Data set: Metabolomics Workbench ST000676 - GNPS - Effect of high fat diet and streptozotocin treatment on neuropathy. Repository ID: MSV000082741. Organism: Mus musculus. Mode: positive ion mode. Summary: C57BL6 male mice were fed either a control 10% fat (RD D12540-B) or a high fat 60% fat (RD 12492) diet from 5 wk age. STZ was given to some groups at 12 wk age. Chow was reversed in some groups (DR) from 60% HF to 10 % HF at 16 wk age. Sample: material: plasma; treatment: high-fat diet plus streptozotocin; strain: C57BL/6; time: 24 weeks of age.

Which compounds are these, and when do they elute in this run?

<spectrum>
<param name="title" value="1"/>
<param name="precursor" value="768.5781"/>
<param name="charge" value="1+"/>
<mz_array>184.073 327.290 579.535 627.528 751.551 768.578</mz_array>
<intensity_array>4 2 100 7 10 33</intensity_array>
<label>"" "" "C37H71O4+" "" "C40H80O10P+ (NH3 lost)" "precursor"</label>
</spectrum>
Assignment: [M+NH4]+ of PG 34:0, C40H79O10P (rule-based lipid annotation). tR 6.5 min.

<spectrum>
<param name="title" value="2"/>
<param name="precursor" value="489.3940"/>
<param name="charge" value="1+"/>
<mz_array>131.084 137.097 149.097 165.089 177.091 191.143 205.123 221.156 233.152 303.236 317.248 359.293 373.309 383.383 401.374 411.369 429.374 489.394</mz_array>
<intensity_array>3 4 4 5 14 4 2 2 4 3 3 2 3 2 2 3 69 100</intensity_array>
<label>"C10H11+" "C9H13O+" "C10H13O+" "" "C11H13O2+" "C13H19O+" "" "" "C15H21O2+" "" "C21H33O2+" "" "C25H41O2+" "" "" "" "C29H49O2+ (C2H4O2 lost)" "precursor"</label>
</spectrum>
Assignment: The ion is C31H53O4+. (p = 0.98). tR 5.8 min.

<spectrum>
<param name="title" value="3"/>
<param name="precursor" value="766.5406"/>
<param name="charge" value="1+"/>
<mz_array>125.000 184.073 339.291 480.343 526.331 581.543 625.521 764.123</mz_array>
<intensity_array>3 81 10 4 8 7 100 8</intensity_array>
<label>"" "C5H15NO4P+" "" "C24H51NO6P+" "C28H49NO6P+" "" "C41H69O4+" ""</label>
</spectrum>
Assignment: The ion is C43H77NO8P+. (p = 1.00). tR 6.5 min.

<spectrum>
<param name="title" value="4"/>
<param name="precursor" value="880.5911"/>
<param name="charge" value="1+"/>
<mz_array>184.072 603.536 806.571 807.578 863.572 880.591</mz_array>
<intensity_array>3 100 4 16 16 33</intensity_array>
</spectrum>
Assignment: The ion is C45H87NO13P+. Class: Glycerophospholipids. (p = 1.00). tR 6.1 min.

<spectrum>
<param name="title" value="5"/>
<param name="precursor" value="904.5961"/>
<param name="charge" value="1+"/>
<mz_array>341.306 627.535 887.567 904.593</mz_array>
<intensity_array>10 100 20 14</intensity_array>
<label>"C21H41O3+" "C41H71O4+" "C47H84O13P+ (NH3 lost)" "precursor"</label>
</spectrum>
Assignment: [M+NH4]+ of PI 38:4, C47H83O13P (rule-based lipid annotation). tR 6.0 min.

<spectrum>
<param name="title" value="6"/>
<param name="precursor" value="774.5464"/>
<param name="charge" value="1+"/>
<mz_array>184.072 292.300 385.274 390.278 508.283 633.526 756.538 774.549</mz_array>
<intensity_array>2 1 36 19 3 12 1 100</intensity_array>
<label>"C5H15NO4P+" "" "C25H37O3+" "" "C27H43NO6P+" "C43H69O3+" "" "precursor"</label>
</spectrum>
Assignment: Formula only (level 4): ion C45H77NO7P+; adduct uncertain. tR 6.7 min.

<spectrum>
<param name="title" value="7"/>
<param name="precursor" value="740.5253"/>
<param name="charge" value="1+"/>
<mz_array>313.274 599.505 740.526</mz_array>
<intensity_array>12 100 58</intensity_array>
<label>"C19H37O3+" "C39H67O4+" "precursor"</label>
</spectrum>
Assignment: The ion is C41H75NO8P+. (p = 1.00). tR 6.4 min.

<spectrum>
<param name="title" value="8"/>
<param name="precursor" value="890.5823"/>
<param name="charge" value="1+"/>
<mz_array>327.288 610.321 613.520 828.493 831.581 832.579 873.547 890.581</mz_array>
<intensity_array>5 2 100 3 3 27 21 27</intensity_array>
<label>"C20H39O3+" "" "C40H69O4+" "" "" "" "C46H82O13P+ (NH3 lost)" "precursor"</label>
</spectrum>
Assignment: The ion is C46H85NO13P+. (p = 0.99). tR 5.7 min.

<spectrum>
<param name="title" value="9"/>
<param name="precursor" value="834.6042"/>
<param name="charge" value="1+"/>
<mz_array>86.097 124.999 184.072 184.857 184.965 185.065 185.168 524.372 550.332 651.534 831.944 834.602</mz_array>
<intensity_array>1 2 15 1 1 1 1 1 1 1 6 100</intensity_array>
<label>"C5H12N+" "C2H6O4P+" "C5H15NO4P+" "" "" "" "" "" "C30H49NO6P+" "" "" "precursor"</label>
</spectrum>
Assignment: Level 3: PC 40:6 | C48H84NO8P | [M+H]+. tR 6.8 min.

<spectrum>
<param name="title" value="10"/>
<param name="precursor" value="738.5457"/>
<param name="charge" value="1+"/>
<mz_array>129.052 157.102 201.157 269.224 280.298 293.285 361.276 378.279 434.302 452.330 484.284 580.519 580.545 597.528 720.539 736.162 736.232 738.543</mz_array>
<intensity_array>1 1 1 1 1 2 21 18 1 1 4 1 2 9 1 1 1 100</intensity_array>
<label>"" "" "" "C20H29+" "C19H38N+" "C20H37O+" "C26H35N+•" "C26H36NO+" "" "" "C25H43NO6P+" "" "C40H70NO+" "" "" "" "" "precursor"</label>
</spectrum>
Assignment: Ion C42H77NO7P+, likely [M+H]+ of C42H76NO7P; structure open. (p = 0.98). tR 7.0 min.

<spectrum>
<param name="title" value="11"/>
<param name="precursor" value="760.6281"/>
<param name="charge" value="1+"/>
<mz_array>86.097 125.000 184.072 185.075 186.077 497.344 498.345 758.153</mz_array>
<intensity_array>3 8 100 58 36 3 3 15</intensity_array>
<label>"" "C2H6O4P+" "C5H15NO4P+" "" "C8H12NO4+" "" "" ""</label>
</spectrum>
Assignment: Level 3: PC O-35:1 | C43H86NO7P | [M+H]+. tR 6.2 min.

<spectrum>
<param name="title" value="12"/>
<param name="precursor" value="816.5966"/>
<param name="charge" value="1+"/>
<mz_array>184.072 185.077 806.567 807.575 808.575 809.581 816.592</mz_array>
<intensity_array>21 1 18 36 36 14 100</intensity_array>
<label>"C5H15NO4P+" "" "" "" "" "" "precursor"</label>
</spectrum>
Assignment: Level 3: PC O-40:8 | C48H82NO7P | [M+H]+. tR 6.1 min.
